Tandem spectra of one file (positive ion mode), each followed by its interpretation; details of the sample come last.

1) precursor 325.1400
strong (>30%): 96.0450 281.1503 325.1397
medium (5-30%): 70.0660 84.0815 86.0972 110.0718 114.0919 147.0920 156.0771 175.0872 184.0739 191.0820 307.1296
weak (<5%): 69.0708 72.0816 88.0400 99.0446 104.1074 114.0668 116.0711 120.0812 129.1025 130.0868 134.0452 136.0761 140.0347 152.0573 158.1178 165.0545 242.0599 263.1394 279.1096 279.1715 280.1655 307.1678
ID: Best ion formula, uncertain: C15H21N2O6+. It comes off at 9.4 min.
Peak assignments: 325.1397: C15H21N2O6+ (precursor) | 307.1296: C15H19N2O5+ (H2O lost) | 281.1503: C14H21N2O4+ (CO2 lost) | 263.1394: C14H19N2O3+ (CH2O3 lost) | 191.0820: C10H11N2O2+ | 184.0739: C9H12O4+• | 175.0872: C10H11N2O+ | 165.0545: C9H9O3+ | 158.1178: C8H16NO2+ | 147.0920: C9H11N2+ | 140.0347: C6H6NO3+ | 136.0761: C8H10NO+ | 134.0452: C4H8NO4+ | 130.0868: C6H12NO2+ | 129.1025: C6H13N2O+ | 120.0812: C8H10N+ | 116.0711: C5H10NO2+ | 114.0919: C6H12NO+ | 104.1074: C5H14NO+ | 99.0446: C5H7O2+ | 96.0450: C5H6NO+ | 88.0400: C3H6NO2+ | 86.0972: C5H12N+ | 84.0815: C5H10N+ | 72.0816: C4H10N+ | 70.0660: C4H8N+ | 69.0708: C5H9+
Candidates for C15H20N2O6 [M+H]+, with the chance of each: CC(C)CC(N=CC=C1C=C(C(=O)O)NC(C(=O)O)C1)C(=O)O, p=5% | O=C(O)CCCCCNC=CC1=CC(C(=O)O)=NC(C(=O)O)C1 (in silico), p=5% | CCC(C)C(N=CC=C1C=C(C(=O)O)NC(C(=O)O)C1)C(=O)O, p=3% | something else, p=87%

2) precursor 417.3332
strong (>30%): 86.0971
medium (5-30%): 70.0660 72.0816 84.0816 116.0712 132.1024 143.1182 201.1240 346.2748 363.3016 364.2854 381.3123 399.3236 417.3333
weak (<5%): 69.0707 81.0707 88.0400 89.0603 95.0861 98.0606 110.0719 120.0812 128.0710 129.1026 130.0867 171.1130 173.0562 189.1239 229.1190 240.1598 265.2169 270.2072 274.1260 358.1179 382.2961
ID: Ion C22H45N2O5+, likely [M+H]+ of C22H44N2O5; structure open. It comes off at 9.4 min.
Peak assignments: 417.3333: C22H45N2O5+ (precursor) | 399.3236: C22H43N2O4+ (H2O lost) | 381.3123: C22H41N2O3+ (2 H2O lost) | 364.2854: C22H38NO3+ (2 H2O + NH3 lost) | 363.3016: C22H39N2O2+ (3 H2O lost) | 346.2748: C22H36NO2+ (H9NO3 lost) | 270.2072: C15H28NO3+ | 201.1240: C9H17N2O3+ | 189.1239: C8H17N2O3+ | 173.0562: C6H9N2O4+ | 143.1182: C7H15N2O+ | 132.1024: C6H14NO2+ | 130.0867: C6H12NO2+ | 116.0712: C5H10NO2+ | 86.0971: C5H12N+ | 84.0816: C5H10N+ | 72.0816: C4H10N+ | 70.0660: C4H8N+

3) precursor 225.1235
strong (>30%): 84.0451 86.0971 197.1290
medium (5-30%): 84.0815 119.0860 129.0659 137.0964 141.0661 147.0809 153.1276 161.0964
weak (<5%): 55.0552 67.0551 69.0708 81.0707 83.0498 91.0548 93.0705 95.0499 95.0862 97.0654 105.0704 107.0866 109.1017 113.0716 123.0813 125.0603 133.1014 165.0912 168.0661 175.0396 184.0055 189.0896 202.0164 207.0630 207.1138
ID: The ion is C11H17N2O3+. It comes off at 9.5 min.
Peak assignments: 197.1290: C10H17N2O2+ (CO lost) | 153.1276: C10H17O+ (CN2O2 lost) | 147.0809: C10H11O+ (CH6N2O2 lost) | 141.0661: C6H9N2O2+ (C5H8O lost) | 137.0964: C9H13O+ (C2H4N2O2 lost) | 129.0659: C5H9N2O2+ (C6H8O lost) | 119.0860: C9H11+ | 105.0704: C8H9+ | 86.0971: C5H12N+ | 84.0815: C5H10N+ | 84.0451: C4H6NO+ | 83.0498: C5H7O+ | 69.0708: C5H9+ | 55.0552: C4H7+

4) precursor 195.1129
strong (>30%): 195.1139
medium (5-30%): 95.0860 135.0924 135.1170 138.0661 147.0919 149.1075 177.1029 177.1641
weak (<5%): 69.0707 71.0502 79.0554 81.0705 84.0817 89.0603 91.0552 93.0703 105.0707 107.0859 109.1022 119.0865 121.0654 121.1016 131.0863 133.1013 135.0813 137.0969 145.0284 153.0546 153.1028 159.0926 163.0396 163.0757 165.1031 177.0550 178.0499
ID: The ion is C10H15N2O2+. It comes off at 9.5 min.
Peak assignments: 195.1139: C10H15N2O2+ (precursor) | 177.1029: C10H13N2O+ (H2O lost) | 165.1031: C9H13N2O+ (CH2O lost) | 159.0926: C10H11N2+ (2 H2O lost) | 153.1028: C8H13N2O+ (C2H2O lost) | 149.1075: C9H13N2+ (CH2O2 lost) | 147.0919: C9H11N2+ (CH4O2 lost) | 135.0924: C8H11N2+ (C2H4O2 lost) | 135.0813: C9H11O+ (CH4N2O lost) | 121.1016: C9H13+ (CH2N2O2 lost) | 121.0654: C8H9O+ (C2H6N2O lost) | 119.0865: C9H11+ (CH4N2O2 lost) | 109.1022: C8H13+ (C2H2N2O2 lost) | 107.0859: C8H11+ (C2H4N2O2 lost) | 105.0707: C8H9+ (C2H6N2O2 lost) | 95.0860: C7H11+ | 93.0703: C7H9+ | 91.0552: C7H7+ | 84.0817: C5H10N+ | 81.0705: C6H9+ | 79.0554: C6H7+ | 71.0502: C4H7O+ | 69.0707: C5H9+

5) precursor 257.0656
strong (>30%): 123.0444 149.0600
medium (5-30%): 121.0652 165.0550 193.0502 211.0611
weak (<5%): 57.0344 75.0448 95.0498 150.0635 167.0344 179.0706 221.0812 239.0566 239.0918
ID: Ion C11H13O7+, likely [M+H]+ of C11H12O7; structure open. It comes off at 9.6 min.
Peak assignments: 211.0611: C10H11O5+ (CH2O2 lost) | 193.0502: C10H9O4+ (CH2O2 + H2O lost) | 165.0550: C9H9O3+ (C2H4O4 lost) | 149.0600: C9H9O2+ | 123.0444: C7H7O2+ | 121.0652: C8H9O+ | 57.0344: C3H5O+

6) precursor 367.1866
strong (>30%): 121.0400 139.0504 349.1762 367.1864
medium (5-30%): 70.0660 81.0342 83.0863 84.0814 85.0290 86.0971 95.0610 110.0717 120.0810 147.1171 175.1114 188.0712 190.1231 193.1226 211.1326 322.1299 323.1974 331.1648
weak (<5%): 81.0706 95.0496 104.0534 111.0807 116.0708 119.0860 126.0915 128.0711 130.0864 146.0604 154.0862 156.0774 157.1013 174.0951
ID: Best ion formula, uncertain: C18H27N2O6+. It comes off at 9.6 min.
Peak assignments: 367.1864: C18H27N2O6+ (precursor) | 349.1762: C18H25N2O5+ (H2O lost) | 323.1974: C17H27N2O4+ (CO2 lost) | 322.1299: C16H20NO6+ (C2H7N lost) | 193.1226: C12H17O2+ | 190.1231: C12H16NO+ | 188.0712: C11H10NO2+ | 154.0862: C8H12NO2+ | 147.1171: C11H15+ | 146.0604: C9H8NO+ | 139.0504: C6H7N2O2+ | 130.0864: C6H12NO2+ | 128.0711: C6H10NO2+ | 126.0915: C7H12NO+ | 121.0400: C6H5N2O+ | 120.0810: C8H10N+ | 116.0708: C5H10NO2+ | 95.0610: C5H7N2+ | 95.0496: C6H7O+ | 86.0971: C5H12N+ | 85.0290: C4H5O2+ | 84.0814: C5H10N+ | 83.0863: C6H11+ | 81.0706: C6H9+ | 81.0342: C5H5O+ | 70.0660: C4H8N+

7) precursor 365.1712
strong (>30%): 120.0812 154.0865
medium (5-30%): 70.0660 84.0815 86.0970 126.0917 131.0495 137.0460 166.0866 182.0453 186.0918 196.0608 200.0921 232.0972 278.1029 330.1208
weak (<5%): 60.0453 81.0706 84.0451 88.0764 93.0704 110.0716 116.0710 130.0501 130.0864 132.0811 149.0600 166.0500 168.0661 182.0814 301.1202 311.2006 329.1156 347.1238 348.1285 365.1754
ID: Ion C18H25N2O6+, likely [M+H]+ of C18H24N2O6; structure open. Likely class: Carboxylic acids and derivatives. It comes off at 9.7 min.
Peak assignments: 365.1754: C18H25N2O6+ (precursor) | 278.1029: C14H16NO5+ (C4H9NO lost) | 232.0972: C13H14NO3+ | 200.0921: C9H14NO4+ | 196.0608: C9H10NO4+ | 186.0918: C12H12NO+ | 182.0453: C8H8NO4+ | 166.0866: C9H12NO2+ | 166.0500: C8H8NO3+ | 154.0865: C8H12NO2+ | 137.0460: C4H9O5+ | 131.0495: C9H7O+ | 130.0501: C5H8NO3+ | 126.0917: C7H12NO+ | 120.0812: C8H10N+ | 86.0970: C5H12N+ | 84.0815: C5H10N+ | 70.0660: C4H8N+
Candidates for C18H24N2O6 [M+H]+, with the chance of each: CC(C)C(=O)NC(CCC(=O)NC(Cc1ccccc1)C(=O)O)C(=O)O (in silico), p=16% | CCCC(=O)NC(CCC(=O)NC(Cc1ccccc1)C(=O)O)C(=O)O (in silico), p=6% | something else, p=78%

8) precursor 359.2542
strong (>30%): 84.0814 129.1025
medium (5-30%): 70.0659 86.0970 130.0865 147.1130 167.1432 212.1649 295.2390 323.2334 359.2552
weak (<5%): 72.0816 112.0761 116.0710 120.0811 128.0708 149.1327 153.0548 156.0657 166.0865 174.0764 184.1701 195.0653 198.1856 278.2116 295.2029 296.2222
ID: Ion C18H35N2O5+, likely [M+H]+ of C18H34N2O5; structure open. It comes off at 9.7 min.
Peak assignments: 359.2552: C18H35N2O5+ (precursor) | 323.2334: C18H31N2O3+ (2 H2O lost) | 296.2222: C17H30NO3+ (CH5NO2 lost) | 295.2390: C17H31N2O2+ (CH2O2 + H2O lost) | 212.1649: C12H22NO2+ | 184.1701: C11H22NO+ | 167.1432: C11H19O+ | 149.1327: C11H17+ | 147.1130: C6H15N2O2+ | 130.0865: C6H12NO2+ | 129.1025: C6H13N2O+ | 120.0811: C8H10N+ | 86.0970: C5H12N+ | 84.0814: C5H10N+ | 70.0659: C4H8N+
Candidates for C18H34N2O5 [M+H]+, with the chance of each: NCCCCC(NC(=O)CCCCCCCCCCC(=O)O)C(=O)O (in silico), p=13% | something else, p=87%

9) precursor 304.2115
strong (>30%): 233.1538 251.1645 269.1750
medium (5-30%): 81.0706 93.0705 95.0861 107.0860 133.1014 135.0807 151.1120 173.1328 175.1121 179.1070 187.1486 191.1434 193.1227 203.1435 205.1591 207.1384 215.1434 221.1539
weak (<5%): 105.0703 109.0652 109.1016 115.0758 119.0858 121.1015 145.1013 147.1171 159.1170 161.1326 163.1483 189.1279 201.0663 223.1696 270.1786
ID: Ion C15H30NO5+, likely [M+NH4]+ of C15H26O5; structure open. It comes off at 9.7 min.
Peak assignments: 269.1750: C15H25O4+ (H2O + NH3 lost) | 251.1645: C15H23O3+ (2 H2O + NH3 lost) | 233.1538: C15H21O2+ (H9NO3 lost) | 223.1696: C14H23O2+ (CH7NO3 lost) | 221.1539: C14H21O2+ (CH9NO3 lost) | 215.1434: C15H19O+ (H11NO4 lost) | 207.1384: C13H19O2+ (C2H11NO3 lost) | 205.1591: C14H21O+ (CH9NO4 lost) | 203.1435: C14H19O+ | 193.1227: C12H17O2+ | 191.1434: C13H19O+ | 187.1486: C14H19+ | 175.1121: C12H15O+ | 173.1328: C13H17+ | 163.1483: C12H19+ | 151.1120: C10H15O+ | 147.1171: C11H15+ | 135.0807: C9H11O+ | 133.1014: C10H13+ | 115.0758: C6H11O2+ | 109.1016: C8H13+ | 107.0860: C8H11+ | 95.0861: C7H11+ | 93.0705: C7H9+ | 81.0706: C6H9+

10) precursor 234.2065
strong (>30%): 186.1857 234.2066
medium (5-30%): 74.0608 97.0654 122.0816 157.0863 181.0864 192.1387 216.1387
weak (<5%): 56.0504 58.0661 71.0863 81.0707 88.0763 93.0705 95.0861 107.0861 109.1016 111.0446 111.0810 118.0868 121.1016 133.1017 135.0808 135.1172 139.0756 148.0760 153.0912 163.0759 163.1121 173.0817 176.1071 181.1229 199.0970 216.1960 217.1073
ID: The ion is C12H28NO3+. It comes off at 9.9 min.
Peak assignments: 234.2066: C12H28NO3+ (precursor) | 216.1960: C12H26NO2+ (H2O lost) | 186.1857: C11H24NO+ (CH4O2 lost) | 135.1172: C10H15+ (C2H13NO3 lost) | 122.0816: C4H12NO3+ | 121.1016: C9H13+ | 118.0868: C5H12NO2+ | 111.0810: C7H11O+ | 109.1016: C8H13+ | 107.0861: C8H11+ | 97.0654: C6H9O+ | 95.0861: C7H11+ | 93.0705: C7H9+ | 88.0763: C4H10NO+ | 81.0707: C6H9+ | 74.0608: C3H8NO+ | 71.0863: C5H11+ | 58.0661: C3H8N+ | 56.0504: C3H6N+
Candidates for C12H24O3 [M+NH4]+, with the chance of each: 3-hydroxylauric acid, CCCCCCCCCC(O)CC(=O)O, p=7% | 5-hydroxydodecanoic acid, CCCCCCCC(O)CCCC(=O)O, p=5% | 6-hydroxydodecanoic acid, CCCCCCC(O)CCCCC(=O)O, p=3% | something else, p=85%

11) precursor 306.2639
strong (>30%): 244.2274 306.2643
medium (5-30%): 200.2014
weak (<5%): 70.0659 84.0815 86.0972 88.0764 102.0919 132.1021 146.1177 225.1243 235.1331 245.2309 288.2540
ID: The ion is C16H36NO4+. It comes off at 9.9 min.
Peak assignments: 306.2643: C16H36NO4+ (precursor) | 288.2540: C16H34NO3+ (H2O lost) | 244.2274: C14H30NO2+ (C2H6O2 lost) | 200.2014: C12H26NO+ | 146.1177: C7H16NO2+ | 132.1021: C6H14NO2+ | 88.0764: C4H10NO+ | 70.0659: C4H8N+

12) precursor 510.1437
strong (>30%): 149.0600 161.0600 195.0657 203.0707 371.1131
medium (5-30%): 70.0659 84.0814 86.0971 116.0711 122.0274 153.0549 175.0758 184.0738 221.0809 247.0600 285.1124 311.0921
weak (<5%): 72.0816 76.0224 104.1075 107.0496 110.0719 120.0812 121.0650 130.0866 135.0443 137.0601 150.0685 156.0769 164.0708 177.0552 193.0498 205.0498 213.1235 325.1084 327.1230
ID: Ion C23H28NO10S+, likely [M+H]+ of C23H27NO10S; structure open. It comes off at 9.9 min.
Peak assignments: 371.1131: C20H19O7+ | 311.0921: C18H15O5+ | 285.1124: C17H17O4+ | 221.0809: C12H13O4+ | 203.0707: C12H11O3+ | 195.0657: C10H11O4+ | 184.0738: C9H12O4+• | 175.0758: C11H11O2+ | 161.0600: C10H9O2+ | 153.0549: C8H9O3+ | 149.0600: C9H9O2+ | 122.0274: C3H8NO2S+ | 120.0812: C8H10N+ | 116.0711: C5H10NO2+ | 107.0496: C7H7O+ | 86.0971: C5H12N+ | 84.0814: C5H10N+ | 70.0659: C4H8N+

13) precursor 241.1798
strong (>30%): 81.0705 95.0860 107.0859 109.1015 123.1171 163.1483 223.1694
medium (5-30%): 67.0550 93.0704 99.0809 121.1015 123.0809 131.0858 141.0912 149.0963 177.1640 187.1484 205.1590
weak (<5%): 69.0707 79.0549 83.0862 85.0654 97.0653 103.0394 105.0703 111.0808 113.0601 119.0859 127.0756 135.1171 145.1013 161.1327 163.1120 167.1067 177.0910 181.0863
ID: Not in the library, but it fragments like FA 18:2;O offset by -56.0626 = -C4H8. So [M+H]+ of C14H24O3. The formula is firmer than the structure. It comes off at 10.0 min.
Peak assignments: 223.1694: C14H23O2+ (H2O lost) | 205.1590: C14H21O+ (2 H2O lost) | 187.1484: C14H19+ (3 H2O lost) | 177.1640: C13H21+ (CH2O2 + H2O lost) | 167.1067: C10H15O2+ (C4H10O lost) | 163.1483: C12H19+ (C2H6O3 lost) | 163.1120: C11H15O+ (C3H10O2 lost) | 161.1327: C12H17+ (C2H8O3 lost) | 145.1013: C11H13+ (C3H12O3 lost) | 141.0912: C8H13O2+ | 135.1171: C10H15+ | 131.0858: C10H11+ | 123.1171: C9H15+ | 123.0809: C8H11O+ | 121.1015: C9H13+ | 119.0859: C9H11+ | 111.0808: C7H11O+ | 109.1015: C8H13+ | 107.0859: C8H11+ | 105.0703: C8H9+ | 99.0809: C6H11O+ | 97.0653: C6H9O+ | 95.0860: C7H11+ | 93.0704: C7H9+ | 83.0862: C6H11+ | 81.0705: C6H9+ | 79.0549: C6H7+ | 67.0550: C5H7+

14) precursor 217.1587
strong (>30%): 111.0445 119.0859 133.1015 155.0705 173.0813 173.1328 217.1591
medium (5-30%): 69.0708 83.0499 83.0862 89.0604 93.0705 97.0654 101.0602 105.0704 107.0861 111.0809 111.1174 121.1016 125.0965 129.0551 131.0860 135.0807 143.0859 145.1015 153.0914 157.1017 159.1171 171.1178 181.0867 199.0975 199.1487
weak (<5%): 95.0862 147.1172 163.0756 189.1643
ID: The ion is C15H21O+. It comes off at 10.0 min.
Peak assignments: 217.1591: C15H21O+ (precursor) | 199.1487: C15H19+ (H2O lost) | 189.1643: C14H21+ (CO lost) | 173.1328: C13H17+ (C2H4O lost) | 171.1178: C13H15+ (C2H6O lost) | 159.1171: C12H15+ (C3H6O lost) | 157.1017: C12H13+ (C3H8O lost) | 147.1172: C11H15+ (C4H6O lost) | 145.1015: C11H13+ (C4H8O lost) | 143.0859: C11H11+ (C4H10O lost) | 135.0807: C9H11O+ (C6H10 lost) | 133.1015: C10H13+ (C5H8O lost) | 131.0860: C10H11+ (C5H10O lost) | 125.0965: C8H13O+ (C7H8 lost) | 121.1016: C9H13+ (C6H8O lost) | 119.0859: C9H11+ (C6H10O lost) | 111.1174: C8H15+ | 111.0809: C7H11O+ | 107.0861: C8H11+ | 105.0704: C8H9+ | 97.0654: C6H9O+ | 95.0862: C7H11+ | 93.0705: C7H9+ | 83.0862: C6H11+ | 83.0499: C5H7O+ | 69.0708: C5H9+

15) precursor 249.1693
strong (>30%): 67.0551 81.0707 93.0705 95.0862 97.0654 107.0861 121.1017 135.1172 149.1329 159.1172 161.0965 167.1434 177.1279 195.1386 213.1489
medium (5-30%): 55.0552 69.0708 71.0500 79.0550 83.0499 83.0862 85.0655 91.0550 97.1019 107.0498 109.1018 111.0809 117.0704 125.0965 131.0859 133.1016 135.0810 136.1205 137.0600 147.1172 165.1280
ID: Ion C12H25O5+, likely [M+H]+ of C12H24O5; structure open. It comes off at 10.1 min.
Peak assignments: 213.1489: C12H21O3+ (2 H2O lost) | 195.1386: C12H19O2+ (3 H2O lost) | 177.1279: C12H17O+ (H8O4 lost) | 167.1434: C11H19O+ (CH6O4 lost) | 165.1280: C11H17O+ (CH8O4 lost) | 161.0965: C11H13O+ (CH12O4 lost) | 159.1172: C12H15+ (H10O5 lost) | 149.1329: C11H17+ | 147.1172: C11H15+ | 135.1172: C10H15+ | 135.0810: C9H11O+ | 133.1016: C10H13+ | 131.0859: C10H11+ | 125.0965: C8H13O+ | 121.1017: C9H13+ | 117.0704: C9H9+ | 111.0809: C7H11O+ | 109.1018: C8H13+ | 107.0861: C8H11+ | 107.0498: C7H7O+ | 97.1019: C7H13+ | 97.0654: C6H9O+ | 95.0862: C7H11+ | 93.0705: C7H9+ | 91.0550: C7H7+ | 85.0655: C5H9O+ | 83.0862: C6H11+ | 83.0499: C5H7O+ | 81.0707: C6H9+ | 79.0550: C6H7+ | 71.0500: C4H7O+ | 69.0708: C5H9+ | 67.0551: C5H7+ | 55.0552: C4H7+
Candidates for C12H24O5 [M+H]+, with the chance of each: O=C(O)CCCCCCCCC(O)C(O)CO (in silico), p=9% | O=C(O)CCCCCCCC(O)C(O)CCO (in silico), p=3% | something else, p=88%

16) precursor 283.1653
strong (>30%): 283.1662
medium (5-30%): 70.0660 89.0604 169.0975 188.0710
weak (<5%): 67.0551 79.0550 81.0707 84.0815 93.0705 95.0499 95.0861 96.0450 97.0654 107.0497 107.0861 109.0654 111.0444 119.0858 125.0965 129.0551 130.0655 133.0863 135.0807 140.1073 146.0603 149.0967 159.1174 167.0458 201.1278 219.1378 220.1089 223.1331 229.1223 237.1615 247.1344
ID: Best ion formula, uncertain: C14H23N2O4+. Another ion of the same compound would help confirm this. It comes off at 10.2 min.
Peak assignments: 283.1662: C14H23N2O4+ (precursor) | 237.1615: C13H21N2O2+ (CH2O2 lost) | 223.1331: C13H19O3+ (CH4N2O lost) | 188.0710: C11H10NO2+ (C3H13NO2 lost) | 169.0975: C8H13N2O2+ | 167.0458: C7H7N2O3+ | 159.1174: C12H15+ | 149.0967: C10H13O+ | 146.0603: C9H8NO+ | 140.1073: C8H14NO+ | 135.0807: C9H11O+ | 130.0655: C9H8N+ | 129.0551: C6H9O3+ | 125.0965: C8H13O+ | 119.0858: C9H11+ | 111.0444: C6H7O2+ | 109.0654: C7H9O+ | 107.0861: C8H11+ | 107.0497: C7H7O+ | 97.0654: C6H9O+ | 96.0450: C5H6NO+ | 95.0861: C7H11+ | 95.0499: C6H7O+ | 93.0705: C7H9+ | 84.0815: C5H10N+ | 81.0707: C6H9+ | 79.0550: C6H7+ | 70.0660: C4H8N+ | 67.0551: C5H7+

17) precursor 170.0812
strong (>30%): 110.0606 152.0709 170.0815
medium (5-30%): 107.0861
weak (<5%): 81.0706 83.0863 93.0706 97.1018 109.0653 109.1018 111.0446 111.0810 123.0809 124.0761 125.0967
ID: Ion C8H12NO3+, likely [M+H]+ of C8H11NO3; structure open. It comes off at 10.3 min.
Peak assignments: 170.0815: C8H12NO3+ (precursor) | 152.0709: C8H10NO2+ (H2O lost) | 110.0606: C6H8NO+ (C2H4O2 lost) | 109.0653: C7H9O+ (CH3NO2 lost)

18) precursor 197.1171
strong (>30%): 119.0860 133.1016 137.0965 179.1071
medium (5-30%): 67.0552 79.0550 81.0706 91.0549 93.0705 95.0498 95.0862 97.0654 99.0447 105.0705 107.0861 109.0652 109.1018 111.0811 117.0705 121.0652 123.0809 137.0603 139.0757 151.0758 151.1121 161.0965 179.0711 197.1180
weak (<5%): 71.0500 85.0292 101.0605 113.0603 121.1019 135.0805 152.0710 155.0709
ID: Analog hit: 5-(6-Methyl-6-hydroxyheptyl)furan-2(5H)-one | CC(C)(O)CCCCCC1C=CC(=O)O1 | [M+H-H2O]+ | delta +1.9793 | +O -CH2. That gives C11H17O3+. Treat the relationship as a lead only. It comes off at 10.4 min.
Peak assignments: 197.1180: C11H17O3+ (precursor) | 179.1071: C11H15O2+ (H2O lost) | 161.0965: C11H13O+ (2 H2O lost) | 155.0709: C8H11O3+ (C3H6 lost) | 151.1121: C10H15O+ (CH2O2 lost) | 151.0758: C9H11O2+ (C2H6O lost) | 139.0757: C8H11O2+ (C3H6O lost) | 137.0965: C9H13O+ (C2H4O2 lost) | 137.0603: C8H9O2+ (C3H8O lost) | 135.0805: C9H11O+ (C2H6O2 lost) | 133.1016: C10H13+ (CH2O2 + H2O lost) | 123.0809: C8H11O+ (C3H6O2 lost) | 121.1019: C9H13+ (C2H4O3 lost) | 121.0652: C8H9O+ (C3H8O2 lost) | 119.0860: C9H11+ (C2H6O3 lost) | 117.0705: C9H9+ (C2H8O3 lost) | 113.0603: C6H9O2+ (C5H8O lost) | 111.0811: C7H11O+ (C4H6O2 lost) | 109.1018: C8H13+ (C3H4O3 lost) | 109.0652: C7H9O+ (C4H8O2 lost) | 107.0861: C8H11+ (C3H6O3 lost) | 105.0705: C8H9+ (C3H8O3 lost) | 99.0447: C5H7O2+ (C6H10O lost) | 97.0654: C6H9O+ | 95.0862: C7H11+ | 95.0498: C6H7O+ | 93.0705: C7H9+ | 85.0292: C4H5O2+ | 81.0706: C6H9+ | 79.0550: C6H7+ | 71.0500: C4H7O+ | 67.0552: C5H7+

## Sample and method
Sample origin: Mus musculus
Instrument: Q-Exactive
Study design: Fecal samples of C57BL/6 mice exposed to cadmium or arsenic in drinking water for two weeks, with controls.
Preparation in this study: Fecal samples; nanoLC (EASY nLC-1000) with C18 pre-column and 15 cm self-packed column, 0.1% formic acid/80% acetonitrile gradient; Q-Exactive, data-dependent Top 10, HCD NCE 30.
Time: 2 weeks exposure
Method: nanoLC Q-Exactive positive DDA
Material: feces
Strain: C57BL/6
Medium: drinking water
Data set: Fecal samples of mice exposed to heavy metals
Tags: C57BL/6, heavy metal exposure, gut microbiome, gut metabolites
